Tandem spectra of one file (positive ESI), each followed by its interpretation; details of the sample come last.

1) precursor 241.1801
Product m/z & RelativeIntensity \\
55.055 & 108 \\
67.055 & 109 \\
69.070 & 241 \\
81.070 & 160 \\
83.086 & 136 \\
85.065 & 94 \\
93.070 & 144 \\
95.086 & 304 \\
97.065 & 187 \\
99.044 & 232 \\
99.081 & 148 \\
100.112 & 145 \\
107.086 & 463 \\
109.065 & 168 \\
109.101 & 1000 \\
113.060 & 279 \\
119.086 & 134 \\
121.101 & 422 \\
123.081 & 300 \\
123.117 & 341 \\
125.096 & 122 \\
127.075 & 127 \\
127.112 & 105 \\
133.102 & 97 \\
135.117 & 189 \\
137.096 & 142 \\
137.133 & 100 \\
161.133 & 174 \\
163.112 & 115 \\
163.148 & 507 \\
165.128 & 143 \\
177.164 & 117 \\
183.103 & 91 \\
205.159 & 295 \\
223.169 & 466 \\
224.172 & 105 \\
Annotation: Ion C14H25O3+, likely [M+H]+ of C14H24O3; structure open. Estimated probability 0.94. Retention time: 4.2 min.
Assigned peaks: 55.055 C4H7+; 67.055 C5H7+; 69.070 C5H9+; 81.070 C6H9+; 83.086 C6H11+; 85.065 C5H9O+; 93.070 C7H9+; 95.086 C7H11+; 97.065 C6H9O+; 99.044 C5H7O2+; 99.081 C6H11O+; 107.086 C8H11+; 109.065 C7H9O+; 109.101 C8H13+; 113.060 C6H9O2+; 119.086 C9H11+; 123.117 C9H15+; 125.096 C8H13O+; 127.075 C7H11O2+; 127.112 C8H15O+; 135.117 C10H15+; 137.096 C9H13O+; 137.133 C10H17+; 161.133 C12H17+; 163.112 C11H15O+; 163.148 C12H19+; 165.128 C11H17O+; 177.164 C13H21+; 183.103 C10H15O3+; 205.159 C14H21O+; 223.169 C14H23O2+

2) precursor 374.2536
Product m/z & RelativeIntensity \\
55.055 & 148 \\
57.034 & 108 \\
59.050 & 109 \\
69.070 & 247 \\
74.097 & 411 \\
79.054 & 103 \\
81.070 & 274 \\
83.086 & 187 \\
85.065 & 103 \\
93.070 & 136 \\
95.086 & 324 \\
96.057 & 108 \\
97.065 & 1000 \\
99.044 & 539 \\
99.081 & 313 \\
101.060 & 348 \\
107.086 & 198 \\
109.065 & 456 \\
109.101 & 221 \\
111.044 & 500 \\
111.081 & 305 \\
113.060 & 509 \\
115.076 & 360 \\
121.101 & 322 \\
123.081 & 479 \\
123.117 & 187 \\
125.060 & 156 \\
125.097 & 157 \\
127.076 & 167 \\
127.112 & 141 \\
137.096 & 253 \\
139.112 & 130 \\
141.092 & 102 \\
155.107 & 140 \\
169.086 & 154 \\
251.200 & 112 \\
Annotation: Composition C19H36NO6+; not identified further. Estimated probability 0.93. Retention time: 4.3 min.
Assigned peaks: 55.055 C4H7+; 57.034 C3H5O+; 59.050 C3H7O+; 69.070 C5H9+; 79.054 C6H7+; 81.070 C6H9+; 83.086 C6H11+; 85.065 C5H9O+; 93.070 C7H9+; 95.086 C7H11+; 97.065 C6H9O+; 99.044 C5H7O2+; 99.081 C6H11O+; 101.060 C5H9O2+; 107.086 C8H11+; 109.065 C7H9O+; 109.101 C8H13+; 111.044 C6H7O2+; 111.081 C7H11O+; 113.060 C6H9O2+; 115.076 C6H11O2+; 123.117 C9H15+; 125.060 C7H9O2+; 125.097 C8H13O+; 127.076 C7H11O2+; 127.112 C8H15O+; 137.096 C9H13O+; 139.112 C9H15O+; 141.092 C8H13O2+; 155.107 C9H15O2+; 169.086 C9H13O3+; 251.200 C16H27O2+

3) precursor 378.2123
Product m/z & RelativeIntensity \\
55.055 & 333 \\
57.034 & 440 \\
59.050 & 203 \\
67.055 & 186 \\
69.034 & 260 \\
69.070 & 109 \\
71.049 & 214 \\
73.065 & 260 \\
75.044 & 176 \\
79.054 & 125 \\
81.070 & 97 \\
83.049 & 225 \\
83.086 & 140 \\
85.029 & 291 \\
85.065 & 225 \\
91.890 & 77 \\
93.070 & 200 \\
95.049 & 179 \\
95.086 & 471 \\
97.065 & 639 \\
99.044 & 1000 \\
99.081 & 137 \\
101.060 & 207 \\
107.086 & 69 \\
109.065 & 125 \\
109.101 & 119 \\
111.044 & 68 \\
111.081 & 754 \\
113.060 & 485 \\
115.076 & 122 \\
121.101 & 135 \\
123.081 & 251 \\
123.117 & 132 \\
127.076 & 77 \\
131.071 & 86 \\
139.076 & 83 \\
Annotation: Composition C17H32NO8+; not identified further. Estimated probability 0.91. Retention time: 4.2 min.
Chance of each structure for C17H28O8 [M+NH4]+: C(OCC(COCC1CO1)(COCC1CO1)COCC1CO1)C1CO1 0.23; other 0.77
Assigned peaks: 55.055 C4H7+; 57.034 C3H5O+; 59.050 C3H7O+; 67.055 C5H7+; 69.034 C4H5O+; 69.070 C5H9+; 71.049 C4H7O+; 73.065 C4H9O+; 75.044 C3H7O2+; 79.054 C6H7+; 81.070 C6H9+; 83.049 C5H7O+; 83.086 C6H11+; 85.029 C4H5O2+; 85.065 C5H9O+; 93.070 C7H9+; 95.049 C6H7O+; 95.086 C7H11+; 97.065 C6H9O+; 99.044 C5H7O2+; 99.081 C6H11O+; 101.060 C5H9O2+; 107.086 C8H11+; 109.065 C7H9O+; 109.101 C8H13+; 111.044 C6H7O2+; 111.081 C7H11O+; 113.060 C6H9O2+; 115.076 C6H11O2+; 123.117 C9H15+; 127.076 C7H11O2+; 131.071 C6H11O3+; 139.076 C8H11O2+

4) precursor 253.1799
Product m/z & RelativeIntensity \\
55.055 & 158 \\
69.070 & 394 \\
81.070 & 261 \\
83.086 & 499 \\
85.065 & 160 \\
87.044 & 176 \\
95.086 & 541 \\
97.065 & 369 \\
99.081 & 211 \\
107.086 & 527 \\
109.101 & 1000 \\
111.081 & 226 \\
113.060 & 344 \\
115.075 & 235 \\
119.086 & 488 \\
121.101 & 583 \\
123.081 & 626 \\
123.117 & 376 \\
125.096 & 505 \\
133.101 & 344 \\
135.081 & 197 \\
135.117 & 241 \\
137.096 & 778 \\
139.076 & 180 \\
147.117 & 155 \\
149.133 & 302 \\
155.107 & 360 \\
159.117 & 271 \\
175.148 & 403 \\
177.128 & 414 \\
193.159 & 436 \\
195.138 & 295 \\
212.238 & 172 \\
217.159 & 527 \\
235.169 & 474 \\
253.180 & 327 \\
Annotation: Composition C15H25O3+; not identified further. Estimated probability 1.00. Retention time: 4.4 min.
Assigned peaks: 55.055 C4H7+; 69.070 C5H9+; 81.070 C6H9+; 83.086 C6H11+; 85.065 C5H9O+; 87.044 C4H7O2+; 95.086 C7H11+; 97.065 C6H9O+; 99.081 C6H11O+; 107.086 C8H11+; 109.101 C8H13+; 111.081 C7H11O+; 113.060 C6H9O2+; 115.075 C6H11O2+; 119.086 C9H11+; 123.117 C9H15+; 125.096 C8H13O+; 133.101 C10H13+; 135.081 C9H11O+; 135.117 C10H15+; 137.096 C9H13O+; 139.076 C8H11O2+; 147.117 C11H15+; 149.133 C11H17+; 155.107 C9H15O2+; 159.117 C12H15+; 175.148 C13H19+; 177.128 C12H17O+; 193.159 C13H21O+; 195.138 C12H19O2+; 217.159 C15H21O+; 235.169 C15H23O2+; 253.180 C15H25O3+ (precursor)

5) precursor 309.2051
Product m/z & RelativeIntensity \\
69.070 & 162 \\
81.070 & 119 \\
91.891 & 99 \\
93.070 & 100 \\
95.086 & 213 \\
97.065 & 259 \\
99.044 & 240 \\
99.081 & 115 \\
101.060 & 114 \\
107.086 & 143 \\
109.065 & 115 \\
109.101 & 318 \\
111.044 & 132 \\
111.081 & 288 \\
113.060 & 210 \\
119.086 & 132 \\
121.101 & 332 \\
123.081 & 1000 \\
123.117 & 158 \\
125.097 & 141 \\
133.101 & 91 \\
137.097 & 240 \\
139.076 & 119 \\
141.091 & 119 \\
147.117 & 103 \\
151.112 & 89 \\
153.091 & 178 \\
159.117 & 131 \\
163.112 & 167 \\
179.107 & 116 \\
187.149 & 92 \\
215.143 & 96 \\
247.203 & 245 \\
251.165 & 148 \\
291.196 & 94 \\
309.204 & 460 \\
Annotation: Composition C18H29O4+; not identified further. Estimated probability 0.98. Retention time: 4.3 min.
Assigned peaks: 69.070 C5H9+; 81.070 C6H9+; 93.070 C7H9+; 95.086 C7H11+; 97.065 C6H9O+; 99.044 C5H7O2+; 99.081 C6H11O+; 101.060 C5H9O2+; 107.086 C8H11+; 109.065 C7H9O+; 109.101 C8H13+; 111.044 C6H7O2+; 111.081 C7H11O+; 113.060 C6H9O2+; 119.086 C9H11+; 123.117 C9H15+; 125.097 C8H13O+; 133.101 C10H13+; 137.097 C9H13O+; 139.076 C8H11O2+; 141.091 C8H13O2+; 147.117 C11H15+; 151.112 C10H15O+; 153.091 C9H13O2+; 159.117 C12H15+; 163.112 C11H15O+; 179.107 C11H15O2+; 187.149 C14H19+; 215.143 C15H19O+; 251.165 C15H23O3+; 291.196 C18H27O3+; 309.204 C18H29O4+ (precursor)

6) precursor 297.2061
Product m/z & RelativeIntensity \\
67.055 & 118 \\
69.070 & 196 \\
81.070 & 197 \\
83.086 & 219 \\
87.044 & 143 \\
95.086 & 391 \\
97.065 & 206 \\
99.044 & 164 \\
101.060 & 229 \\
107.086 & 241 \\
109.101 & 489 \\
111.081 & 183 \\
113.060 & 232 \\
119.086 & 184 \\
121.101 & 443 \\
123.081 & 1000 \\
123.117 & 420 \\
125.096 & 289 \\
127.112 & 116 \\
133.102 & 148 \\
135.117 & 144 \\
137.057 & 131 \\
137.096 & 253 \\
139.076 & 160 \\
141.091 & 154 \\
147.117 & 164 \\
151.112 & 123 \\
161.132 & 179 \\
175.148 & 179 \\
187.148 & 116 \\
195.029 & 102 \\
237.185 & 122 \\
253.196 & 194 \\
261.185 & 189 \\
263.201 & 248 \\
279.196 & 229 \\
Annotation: Composition C17H29O4+; not identified further. Estimated probability 0.97. Retention time: 4.4 min.
Assigned peaks: 67.055 C5H7+; 69.070 C5H9+; 81.070 C6H9+; 83.086 C6H11+; 87.044 C4H7O2+; 95.086 C7H11+; 97.065 C6H9O+; 99.044 C5H7O2+; 101.060 C5H9O2+; 107.086 C8H11+; 109.101 C8H13+; 111.081 C7H11O+; 113.060 C6H9O2+; 119.086 C9H11+; 123.117 C9H15+; 125.096 C8H13O+; 127.112 C8H15O+; 133.102 C10H13+; 135.117 C10H15+; 137.096 C9H13O+; 139.076 C8H11O2+; 141.091 C8H13O2+; 147.117 C11H15+; 151.112 C10H15O+; 161.132 C12H17+; 175.148 C13H19+; 187.148 C14H19+; 237.185 C15H25O2+; 261.185 C17H25O2+; 279.196 C17H27O3+

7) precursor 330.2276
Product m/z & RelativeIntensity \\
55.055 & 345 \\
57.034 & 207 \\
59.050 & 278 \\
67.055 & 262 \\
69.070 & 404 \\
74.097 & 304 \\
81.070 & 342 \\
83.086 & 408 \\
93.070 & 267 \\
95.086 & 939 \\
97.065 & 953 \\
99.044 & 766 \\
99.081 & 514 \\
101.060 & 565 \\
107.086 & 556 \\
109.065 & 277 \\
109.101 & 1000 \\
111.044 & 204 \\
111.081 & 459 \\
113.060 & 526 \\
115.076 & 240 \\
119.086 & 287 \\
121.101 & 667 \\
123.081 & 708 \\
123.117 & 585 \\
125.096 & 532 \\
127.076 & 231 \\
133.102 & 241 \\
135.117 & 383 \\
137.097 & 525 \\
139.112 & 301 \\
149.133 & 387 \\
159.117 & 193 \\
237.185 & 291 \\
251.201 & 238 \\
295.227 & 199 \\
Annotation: Composition C17H32NO5+; not identified further. Estimated probability 0.99. Retention time: 4.3 min.
Assigned peaks: 55.055 C4H7+; 57.034 C3H5O+; 59.050 C3H7O+; 67.055 C5H7+; 69.070 C5H9+; 81.070 C6H9+; 83.086 C6H11+; 93.070 C7H9+; 95.086 C7H11+; 97.065 C6H9O+; 99.044 C5H7O2+; 99.081 C6H11O+; 101.060 C5H9O2+; 107.086 C8H11+; 109.065 C7H9O+; 109.101 C8H13+; 111.044 C6H7O2+; 111.081 C7H11O+; 113.060 C6H9O2+; 115.076 C6H11O2+; 119.086 C9H11+; 123.117 C9H15+; 125.096 C8H13O+; 127.076 C7H11O2+; 133.102 C10H13+; 135.117 C10H15+; 137.097 C9H13O+; 139.112 C9H15O+; 149.133 C11H17+; 159.117 C12H15+; 237.185 C15H25O2+; 251.201 C16H27O2+

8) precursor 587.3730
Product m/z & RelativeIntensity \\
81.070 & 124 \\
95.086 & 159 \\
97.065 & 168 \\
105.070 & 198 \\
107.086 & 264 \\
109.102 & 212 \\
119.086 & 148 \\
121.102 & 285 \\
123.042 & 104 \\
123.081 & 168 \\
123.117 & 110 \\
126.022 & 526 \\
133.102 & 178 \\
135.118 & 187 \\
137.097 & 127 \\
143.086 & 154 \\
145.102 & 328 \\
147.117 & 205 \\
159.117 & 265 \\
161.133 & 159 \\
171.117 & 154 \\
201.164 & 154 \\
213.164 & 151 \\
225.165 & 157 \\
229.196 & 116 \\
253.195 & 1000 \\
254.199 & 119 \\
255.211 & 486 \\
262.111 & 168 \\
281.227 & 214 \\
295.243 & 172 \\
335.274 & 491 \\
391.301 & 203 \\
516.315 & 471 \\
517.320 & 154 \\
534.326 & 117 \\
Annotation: Ion C30H55N2O7S+, likely [M+NH4]+ of C30H51NO7S; structure open. Class: Steroids and steroid derivatives. Estimated probability 0.92. Retention time: 4.2 min.
Assigned peaks: 81.070 C6H9+; 95.086 C7H11+; 97.065 C6H9O+; 105.070 C8H9+; 107.086 C8H11+; 109.102 C8H13+; 119.086 C9H11+; 123.117 C9H15+; 126.022 C2H8NO3S+; 133.102 C10H13+; 135.118 C10H15+; 137.097 C9H13O+; 143.086 C11H11+; 145.102 C11H13+; 147.117 C11H15+; 159.117 C12H15+; 161.133 C12H17+; 171.117 C13H15+; 201.164 C15H21+; 213.164 C16H21+; 225.165 C17H21+; 229.196 C17H25+; 253.195 C19H25+; 255.211 C19H27+; 262.111 C11H20NO4S+; 281.227 C21H29+; 295.243 C22H31+; 335.274 C17H39N2O2S+; 516.315 C30H46NO4S+; 534.326 C30H48NO5S+

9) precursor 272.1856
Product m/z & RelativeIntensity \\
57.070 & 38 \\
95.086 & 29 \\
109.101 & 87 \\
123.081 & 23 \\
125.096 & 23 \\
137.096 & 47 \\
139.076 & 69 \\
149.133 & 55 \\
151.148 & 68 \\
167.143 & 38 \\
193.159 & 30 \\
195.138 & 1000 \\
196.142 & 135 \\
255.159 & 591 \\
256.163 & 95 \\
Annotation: Composition C14H26NO4+; not identified further. Estimated probability 1.00. Retention time: 4.2 min.
Assigned peaks: 109.101 C8H13+; 137.096 C9H13O+; 139.076 C8H11O2+; 149.133 C11H17+; 151.148 C11H19+; 195.138 C12H19O2+; 255.159 C14H23O4+

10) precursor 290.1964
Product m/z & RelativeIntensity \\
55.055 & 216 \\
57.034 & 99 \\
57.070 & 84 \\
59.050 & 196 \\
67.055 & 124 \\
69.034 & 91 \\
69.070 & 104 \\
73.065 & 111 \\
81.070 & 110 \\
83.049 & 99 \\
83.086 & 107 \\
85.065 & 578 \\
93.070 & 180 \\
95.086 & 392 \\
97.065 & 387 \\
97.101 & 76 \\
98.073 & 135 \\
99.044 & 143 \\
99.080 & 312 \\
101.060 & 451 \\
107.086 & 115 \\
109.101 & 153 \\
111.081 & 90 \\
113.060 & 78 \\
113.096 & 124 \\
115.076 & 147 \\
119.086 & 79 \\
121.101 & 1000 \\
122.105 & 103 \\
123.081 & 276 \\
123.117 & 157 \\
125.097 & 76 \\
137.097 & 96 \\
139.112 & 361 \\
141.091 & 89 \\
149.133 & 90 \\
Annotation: Composition C14H28NO5+; not identified further. Estimated probability 1.00. Retention time: 4.3 min.
Assigned peaks: 55.055 C4H7+; 57.034 C3H5O+; 57.070 C4H9+; 59.050 C3H7O+; 67.055 C5H7+; 69.034 C4H5O+; 69.070 C5H9+; 73.065 C4H9O+; 81.070 C6H9+; 83.049 C5H7O+; 83.086 C6H11+; 85.065 C5H9O+; 93.070 C7H9+; 95.086 C7H11+; 97.065 C6H9O+; 97.101 C7H13+; 99.044 C5H7O2+; 99.080 C6H11O+; 101.060 C5H9O2+; 107.086 C8H11+; 109.101 C8H13+; 111.081 C7H11O+; 113.060 C6H9O2+; 113.096 C7H13O+; 115.076 C6H11O2+; 119.086 C9H11+; 123.117 C9H15+; 125.097 C8H13O+; 137.097 C9H13O+; 139.112 C9H15O+; 141.091 C8H13O2+; 149.133 C11H17+

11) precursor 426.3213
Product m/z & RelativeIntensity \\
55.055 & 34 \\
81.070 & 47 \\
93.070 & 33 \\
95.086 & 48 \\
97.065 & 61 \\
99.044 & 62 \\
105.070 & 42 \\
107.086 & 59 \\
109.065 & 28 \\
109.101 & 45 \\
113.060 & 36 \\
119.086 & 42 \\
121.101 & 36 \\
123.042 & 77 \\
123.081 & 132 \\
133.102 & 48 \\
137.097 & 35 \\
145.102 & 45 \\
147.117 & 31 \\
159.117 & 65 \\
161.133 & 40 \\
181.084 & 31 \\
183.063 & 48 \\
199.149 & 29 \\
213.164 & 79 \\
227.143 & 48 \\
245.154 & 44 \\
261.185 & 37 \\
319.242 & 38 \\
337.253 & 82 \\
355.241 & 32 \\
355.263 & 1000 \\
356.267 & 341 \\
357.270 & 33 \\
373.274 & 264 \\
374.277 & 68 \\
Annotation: cholic acid, CC(CCC(=O)O)C1CCC2C3C(O)CC4CC(O)CCC4(C)C3CC(O)C12C or a close isomer (C24H40O5, [M+NH4]+). Class: Steroids and steroid derivatives. Estimated probability 0.96. Retention time: 4.3 min.
Chance of each structure for C24H40O5 [M+NH4]+: cholic acid, CC(CCC(=O)O)C1CCC2C3C(O)CC4CC(O)CCC4(C)C3CC(O)C12C 0.44; Muricholic acid, CC(CCC(=O)O)C1CCC2C3C(O)C(O)C4CC(O)CCC4(C)C3CCC12C 0.10; CC(CCC(=O)O)C1C(O)CC2C3C(O)CC4CCCCC4(C)C3CC(O)C21C 0.07; CC(CCC(=O)O)C1CC(O)C2C3CCC4CC(O)CCC4(C)C3C(O)CC12C 0.05; 1,3,12-Trihydroxycholan-24-oic acid, CC(CCC(=O)O)C1CCC2C3CCC4CC(O)CC(O)C4(C)C3CC(O)C12C 0.04; other 0.30
Assigned peaks: 81.070 C6H9+; 95.086 C7H11+; 97.065 C6H9O+; 99.044 C5H7O2+; 105.070 C8H9+; 107.086 C8H11+; 109.101 C8H13+; 119.086 C9H11+; 133.102 C10H13+; 145.102 C11H13+; 159.117 C12H15+; 161.133 C12H17+; 213.164 C16H21+; 227.143 C16H19O+; 337.253 C24H33O+; 355.263 C24H35O2+; 373.274 C24H37O3+

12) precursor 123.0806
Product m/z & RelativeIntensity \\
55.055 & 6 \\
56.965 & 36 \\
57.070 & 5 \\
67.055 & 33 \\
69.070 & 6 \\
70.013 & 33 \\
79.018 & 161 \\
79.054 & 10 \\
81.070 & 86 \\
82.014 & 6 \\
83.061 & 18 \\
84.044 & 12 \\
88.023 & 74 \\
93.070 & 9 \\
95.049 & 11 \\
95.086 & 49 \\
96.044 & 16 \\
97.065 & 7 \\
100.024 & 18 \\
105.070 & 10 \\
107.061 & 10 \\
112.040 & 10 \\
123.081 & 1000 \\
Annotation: Ion C8H11O+, likely [M+H]+ of C8H10O; structure open. Estimated probability 0.97. Retention time: 4.2 min.
Assigned peaks: 67.055 C5H7+; 79.018 C5H3O+; 79.054 C6H7+; 81.070 C6H9+; 93.070 C7H9+; 95.049 C6H7O+; 95.086 C7H11+; 97.065 C6H9O+; 105.070 C8H9+

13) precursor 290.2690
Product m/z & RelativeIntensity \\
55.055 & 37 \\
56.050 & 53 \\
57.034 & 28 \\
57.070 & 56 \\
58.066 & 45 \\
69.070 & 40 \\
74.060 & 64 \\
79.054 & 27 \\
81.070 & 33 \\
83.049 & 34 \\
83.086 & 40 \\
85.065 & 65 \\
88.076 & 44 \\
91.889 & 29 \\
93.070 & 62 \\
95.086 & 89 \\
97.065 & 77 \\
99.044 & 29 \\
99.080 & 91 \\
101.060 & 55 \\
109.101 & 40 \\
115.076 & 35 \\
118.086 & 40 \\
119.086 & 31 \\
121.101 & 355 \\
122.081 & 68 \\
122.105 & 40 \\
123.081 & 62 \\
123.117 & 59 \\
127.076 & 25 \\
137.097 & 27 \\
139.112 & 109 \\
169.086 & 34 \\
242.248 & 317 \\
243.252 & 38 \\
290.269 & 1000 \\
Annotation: Tentative composition C16H36NO3+. Estimated probability 0.63. Retention time: 4.3 min.
Assigned peaks: 55.055 C4H7+; 56.050 C3H6N+; 57.034 C3H5O+; 57.070 C4H9+; 58.066 C3H8N+; 69.070 C5H9+; 74.060 C3H8NO+; 79.054 C6H7+; 81.070 C6H9+; 83.049 C5H7O+; 83.086 C6H11+; 85.065 C5H9O+; 88.076 C4H10NO+; 93.070 C7H9+; 95.086 C7H11+; 97.065 C6H9O+; 99.044 C5H7O2+; 99.080 C6H11O+; 101.060 C5H9O2+; 109.101 C8H13+; 115.076 C6H11O2+; 118.086 C5H12NO2+; 119.086 C9H11+; 122.081 C4H12NO3+; 123.117 C9H15+; 127.076 C7H11O2+; 137.097 C9H13O+; 139.112 C9H15O+; 242.248 C15H32NO+; 290.269 C16H36NO3+ (precursor)

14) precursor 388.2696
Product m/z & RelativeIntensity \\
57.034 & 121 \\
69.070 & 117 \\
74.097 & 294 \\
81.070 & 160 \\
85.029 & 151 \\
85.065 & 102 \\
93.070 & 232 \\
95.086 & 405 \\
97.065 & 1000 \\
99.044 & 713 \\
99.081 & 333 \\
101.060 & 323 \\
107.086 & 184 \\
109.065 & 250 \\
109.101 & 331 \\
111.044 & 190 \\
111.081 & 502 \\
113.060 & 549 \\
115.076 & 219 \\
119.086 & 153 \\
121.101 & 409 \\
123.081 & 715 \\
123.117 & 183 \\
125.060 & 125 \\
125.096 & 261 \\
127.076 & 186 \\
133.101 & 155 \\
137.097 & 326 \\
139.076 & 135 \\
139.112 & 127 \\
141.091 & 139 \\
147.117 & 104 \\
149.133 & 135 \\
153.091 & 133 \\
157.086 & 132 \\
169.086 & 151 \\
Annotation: Composition C20H38NO6+; not identified further. Estimated probability 0.93. Retention time: 4.2 min.
Assigned peaks: 57.034 C3H5O+; 69.070 C5H9+; 81.070 C6H9+; 85.029 C4H5O2+; 85.065 C5H9O+; 93.070 C7H9+; 95.086 C7H11+; 97.065 C6H9O+; 99.044 C5H7O2+; 99.081 C6H11O+; 101.060 C5H9O2+; 107.086 C8H11+; 109.065 C7H9O+; 109.101 C8H13+; 111.044 C6H7O2+; 111.081 C7H11O+; 113.060 C6H9O2+; 115.076 C6H11O2+; 119.086 C9H11+; 123.117 C9H15+; 125.060 C7H9O2+; 125.096 C8H13O+; 127.076 C7H11O2+; 133.101 C10H13+; 137.097 C9H13O+; 139.076 C8H11O2+; 139.112 C9H15O+; 141.091 C8H13O2+; 147.117 C11H15+; 149.133 C11H17+; 153.091 C9H13O2+; 157.086 C8H13O3+; 169.086 C9H13O3+

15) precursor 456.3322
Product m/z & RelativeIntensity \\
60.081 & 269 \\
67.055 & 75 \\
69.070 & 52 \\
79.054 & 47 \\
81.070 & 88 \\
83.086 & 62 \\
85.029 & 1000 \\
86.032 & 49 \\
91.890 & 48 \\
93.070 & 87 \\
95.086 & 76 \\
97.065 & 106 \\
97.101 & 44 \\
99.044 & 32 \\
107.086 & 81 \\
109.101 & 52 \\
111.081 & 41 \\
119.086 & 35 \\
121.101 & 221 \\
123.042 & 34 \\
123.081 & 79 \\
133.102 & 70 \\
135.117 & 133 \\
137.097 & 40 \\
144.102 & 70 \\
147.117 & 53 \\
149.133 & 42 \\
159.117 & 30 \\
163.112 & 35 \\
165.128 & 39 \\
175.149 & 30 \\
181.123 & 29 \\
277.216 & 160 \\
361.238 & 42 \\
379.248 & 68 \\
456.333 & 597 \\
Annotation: [M+H]+ of CAR 18:2;O2, C25H45NO6 (rule-based lipid annotation). The places of the oxygens and of any double bond are not determined. Retention time: 4.3 min.
Assigned peaks: 60.081 C3H10N+; 67.055 C5H7+; 69.070 C5H9+; 79.054 C6H7+; 81.070 C6H9+; 83.086 C6H11+; 85.029 C4H5O2+; 93.070 C7H9+; 95.086 C7H11+; 97.065 C6H9O+; 97.101 C7H13+; 107.086 C8H11+; 109.101 C8H13+; 111.081 C7H11O+; 133.102 C10H13+; 135.117 C10H15+; 144.102 C7H14NO2+; 147.117 C11H15+; 149.133 C11H17+; 277.216 C18H29O2+; 361.238 C22H33O4+; 379.248 C22H35O5+; 456.333 C25H46NO6+ (precursor)

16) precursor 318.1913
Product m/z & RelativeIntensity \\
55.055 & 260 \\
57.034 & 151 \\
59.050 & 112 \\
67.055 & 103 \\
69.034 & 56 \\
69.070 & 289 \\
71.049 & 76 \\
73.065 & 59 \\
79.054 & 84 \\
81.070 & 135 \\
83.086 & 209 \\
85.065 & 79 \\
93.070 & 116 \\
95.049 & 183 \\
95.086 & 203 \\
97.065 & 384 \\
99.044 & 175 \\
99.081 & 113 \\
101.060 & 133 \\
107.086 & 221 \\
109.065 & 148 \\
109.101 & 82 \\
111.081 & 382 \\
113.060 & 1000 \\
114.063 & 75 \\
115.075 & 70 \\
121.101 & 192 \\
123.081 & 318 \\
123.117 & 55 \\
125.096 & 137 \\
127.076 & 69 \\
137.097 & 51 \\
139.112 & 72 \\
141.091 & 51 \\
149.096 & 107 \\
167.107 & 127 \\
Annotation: Composition C15H28NO6+; not identified further. Estimated probability 0.99. Retention time: 4.3 min.
Assigned peaks: 55.055 C4H7+; 57.034 C3H5O+; 59.050 C3H7O+; 67.055 C5H7+; 69.034 C4H5O+; 69.070 C5H9+; 71.049 C4H7O+; 73.065 C4H9O+; 79.054 C6H7+; 81.070 C6H9+; 83.086 C6H11+; 85.065 C5H9O+; 93.070 C7H9+; 95.049 C6H7O+; 95.086 C7H11+; 97.065 C6H9O+; 99.044 C5H7O2+; 99.081 C6H11O+; 101.060 C5H9O2+; 107.086 C8H11+; 109.065 C7H9O+; 109.101 C8H13+; 111.081 C7H11O+; 113.060 C6H9O2+; 115.075 C6H11O2+; 123.117 C9H15+; 125.096 C8H13O+; 127.076 C7H11O2+; 137.097 C9H13O+; 139.112 C9H15O+; 141.091 C8H13O2+; 149.096 C10H13O+; 167.107 C10H15O2+

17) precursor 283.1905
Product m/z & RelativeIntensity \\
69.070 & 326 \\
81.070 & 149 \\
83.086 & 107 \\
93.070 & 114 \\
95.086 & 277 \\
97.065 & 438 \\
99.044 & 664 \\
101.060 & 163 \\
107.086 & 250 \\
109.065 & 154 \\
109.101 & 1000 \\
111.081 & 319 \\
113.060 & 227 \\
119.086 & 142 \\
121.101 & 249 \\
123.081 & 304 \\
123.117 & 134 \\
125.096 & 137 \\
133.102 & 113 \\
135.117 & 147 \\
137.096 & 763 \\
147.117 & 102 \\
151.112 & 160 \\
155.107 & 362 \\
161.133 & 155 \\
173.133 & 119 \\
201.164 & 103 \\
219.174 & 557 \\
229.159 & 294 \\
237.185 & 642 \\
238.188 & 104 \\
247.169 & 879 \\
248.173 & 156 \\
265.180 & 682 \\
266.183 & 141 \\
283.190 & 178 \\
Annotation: Composition C16H27O4+; not identified further. Estimated probability 0.96. Retention time: 4.3 min.
Assigned peaks: 69.070 C5H9+; 81.070 C6H9+; 83.086 C6H11+; 93.070 C7H9+; 95.086 C7H11+; 97.065 C6H9O+; 99.044 C5H7O2+; 101.060 C5H9O2+; 107.086 C8H11+; 109.065 C7H9O+; 109.101 C8H13+; 111.081 C7H11O+; 113.060 C6H9O2+; 119.086 C9H11+; 123.117 C9H15+; 125.096 C8H13O+; 133.102 C10H13+; 135.117 C10H15+; 137.096 C9H13O+; 147.117 C11H15+; 151.112 C10H15O+; 155.107 C9H15O2+; 161.133 C12H17+; 173.133 C13H17+; 201.164 C15H21+; 219.174 C15H23O+; 229.159 C16H21O+; 237.185 C15H25O2+; 247.169 C16H23O2+; 265.180 C16H25O3+; 283.190 C16H27O4+ (precursor)

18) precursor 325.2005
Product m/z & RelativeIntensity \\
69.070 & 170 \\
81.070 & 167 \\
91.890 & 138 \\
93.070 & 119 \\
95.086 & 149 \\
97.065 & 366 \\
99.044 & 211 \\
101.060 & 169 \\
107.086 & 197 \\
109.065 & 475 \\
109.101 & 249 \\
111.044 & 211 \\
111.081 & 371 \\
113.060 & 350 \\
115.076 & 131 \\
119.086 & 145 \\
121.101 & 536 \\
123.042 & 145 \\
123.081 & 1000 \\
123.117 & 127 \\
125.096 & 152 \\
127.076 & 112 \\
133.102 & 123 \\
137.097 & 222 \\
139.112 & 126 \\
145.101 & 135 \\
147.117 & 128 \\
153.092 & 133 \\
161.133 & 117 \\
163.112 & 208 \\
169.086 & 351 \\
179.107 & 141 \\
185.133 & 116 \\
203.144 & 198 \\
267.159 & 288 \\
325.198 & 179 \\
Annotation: Composition C18H29O5+; not identified further. Estimated probability 0.99. Retention time: 4.3 min.
Assigned peaks: 69.070 C5H9+; 81.070 C6H9+; 93.070 C7H9+; 95.086 C7H11+; 97.065 C6H9O+; 99.044 C5H7O2+; 101.060 C5H9O2+; 107.086 C8H11+; 109.065 C7H9O+; 109.101 C8H13+; 111.044 C6H7O2+; 111.081 C7H11O+; 113.060 C6H9O2+; 115.076 C6H11O2+; 119.086 C9H11+; 123.117 C9H15+; 125.096 C8H13O+; 127.076 C7H11O2+; 133.102 C10H13+; 137.097 C9H13O+; 139.112 C9H15O+; 145.101 C11H13+; 147.117 C11H15+; 153.092 C9H13O2+; 161.133 C12H17+; 163.112 C11H15O+; 169.086 C9H13O3+; 179.107 C11H15O2+; 203.144 C14H19O+; 267.159 C15H23O4+; 325.198 C18H29O5+ (precursor)

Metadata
Source: Mus musculus
Mass spectrometer: Q Exactive
Preparation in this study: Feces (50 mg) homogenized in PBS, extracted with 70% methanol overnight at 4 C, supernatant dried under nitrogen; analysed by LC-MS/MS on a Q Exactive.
Material: feces
Treatment: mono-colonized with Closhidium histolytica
Title: Mono-Colonized GF Reporter Mice
